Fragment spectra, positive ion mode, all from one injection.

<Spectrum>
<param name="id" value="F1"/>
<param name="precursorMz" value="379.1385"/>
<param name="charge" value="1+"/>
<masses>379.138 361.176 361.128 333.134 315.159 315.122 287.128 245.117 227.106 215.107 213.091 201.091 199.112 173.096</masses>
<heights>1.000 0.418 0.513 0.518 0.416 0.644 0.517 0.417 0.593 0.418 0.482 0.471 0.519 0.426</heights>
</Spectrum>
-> Ion formula C19H23O8+; adduct and structure open. Eluted at 414 s.
Peak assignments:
- 379.138 precursor
- 361.128 C19H21O7+ (H2O lost)
- 333.134 C18H21O6+ (CH2O2 lost)
- 315.122 C18H19O5+ (CH2O2 + H2O lost)
- 287.128 C17H19O4+ (C2H4O4 lost)
- 245.117 C15H17O3+ (C4H6O5 lost)
- 227.106 C15H15O2+ (C4H8O6 lost)
- 215.107 C14H15O2+ (C5H8O6 lost)
- 213.091 C14H13O2+ (C5H10O6 lost)
- 201.091 C13H13O2+ (C6H10O6 lost)
- 199.112 C14H15O+ (C5H8O7 lost)
- 173.096 C12H13O+

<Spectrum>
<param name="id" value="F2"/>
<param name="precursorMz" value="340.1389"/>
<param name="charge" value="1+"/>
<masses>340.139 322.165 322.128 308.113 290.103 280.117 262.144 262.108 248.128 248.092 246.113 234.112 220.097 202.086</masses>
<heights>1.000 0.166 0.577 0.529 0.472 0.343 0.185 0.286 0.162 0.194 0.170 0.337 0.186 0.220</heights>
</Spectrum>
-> Likely formula C16H21NO7 ([M+H]+, ion C16H22NO7+). Eluted at 419 s.
Peak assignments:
- 340.139 precursor
- 322.128 C16H20NO6+ (H2O lost)
- 308.113 C15H18NO6+ (CH4O lost)
- 290.103 C15H16NO5+ (CH6O2 lost)
- 262.144 C15H20NO3+ (CH2O4 lost)
- 262.108 C14H16NO4+ (C2H6O3 lost)
- 248.128 C14H18NO3+ (C2H4O4 lost)
- 248.092 C13H14NO4+ (C3H8O3 lost)
- 246.113 C14H16NO3+ (C2H6O4 lost)
- 234.112 C13H16NO3+ (C3H6O4 lost)
- 220.097 C12H14NO3+ (C4H8O4 lost)
- 202.086 C12H12NO2+ (C4H10O5 lost)

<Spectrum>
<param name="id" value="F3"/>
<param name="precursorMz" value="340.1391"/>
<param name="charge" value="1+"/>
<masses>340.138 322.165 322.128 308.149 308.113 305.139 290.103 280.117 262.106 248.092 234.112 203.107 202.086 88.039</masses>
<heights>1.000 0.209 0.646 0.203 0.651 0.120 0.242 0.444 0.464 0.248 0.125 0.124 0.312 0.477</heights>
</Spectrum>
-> Likely formula C16H21NO7 ([M+H]+, ion C16H22NO7+). Eluted at 425 s.
Peak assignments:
- 340.138 precursor
- 322.128 C16H20NO6+ (H2O lost)
- 308.113 C15H18NO6+ (CH4O lost)
- 290.103 C15H16NO5+ (CH6O2 lost)
- 280.117 C14H18NO5+ (C2H4O2 lost)
- 248.092 C13H14NO4+ (C3H8O3 lost)
- 234.112 C13H16NO3+ (C3H6O4 lost)
- 203.107 C13H15O2+ (C3H7NO5 lost)
- 202.086 C12H12NO2+ (C4H10O5 lost)
- 88.039 C3H6NO2+

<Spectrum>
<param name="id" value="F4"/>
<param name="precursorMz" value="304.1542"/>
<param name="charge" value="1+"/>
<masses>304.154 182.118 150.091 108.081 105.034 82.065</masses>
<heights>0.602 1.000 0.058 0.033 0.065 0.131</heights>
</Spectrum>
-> Level 2: Cocaine | C17H21NO4 | [M+H]+ | COC(=O)C1C(OC(=O)c2ccccc2)CC2CCC1N2C Isomers are not excluded. (Benzenoids / Benzene and substituted derivatives). Eluted at 426 s.
Peak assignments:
- 304.154 precursor
- 182.118 C10H16NO2+ (*C1CC2CCC(C1C(=O)OC)N2C)
- 150.091 C9H12NO+ (C8H10O3 lost)
- 108.081 C7H10N+ (C10H12O4 lost)
- 105.034 C7H5O+ benzoyl
- 82.065 C5H8N+

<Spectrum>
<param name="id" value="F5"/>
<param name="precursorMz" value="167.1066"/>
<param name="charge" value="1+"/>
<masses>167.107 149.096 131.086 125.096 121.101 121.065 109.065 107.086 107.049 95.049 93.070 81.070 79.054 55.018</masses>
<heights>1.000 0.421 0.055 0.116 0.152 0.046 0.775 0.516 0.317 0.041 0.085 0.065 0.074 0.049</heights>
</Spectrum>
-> Ion formula C10H15O2+; adduct and structure open. Eluted at 427 s.
Peak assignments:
- 167.107 precursor
- 149.096 C10H13O+ (H2O lost)
- 131.086 C10H11+ (2 H2O lost)
- 125.096 C8H13O+ (C2H2O lost)
- 121.101 C9H13+ (CH2O2 lost)
- 121.065 C8H9O+ (C2H6O lost)
- 109.065 C7H9O+ (C3H6O lost)
- 107.086 C8H11+ (C2H4O2 lost)
- 107.049 C7H7O+ (C3H8O lost)
- 95.049 C6H7O+ (C4H8O lost)
- 93.070 C7H9+ (C3H6O2 lost)
- 81.070 C6H9+ (C4H6O2 lost)
- 79.054 C6H7+ (C4H8O2 lost)
- 55.018 C3H3O+ (C7H12O lost)

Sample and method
Listed for the study as a whole: Synechococcus, environmental samples
MS platform: Q Exactive
Preparation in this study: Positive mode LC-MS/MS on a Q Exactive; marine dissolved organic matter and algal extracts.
Method: positive mode MS/MS, Q Exactive
Study: DOM Interlab-LCMS 2021 - lab22
Keywords: interlab study, DOM
Repository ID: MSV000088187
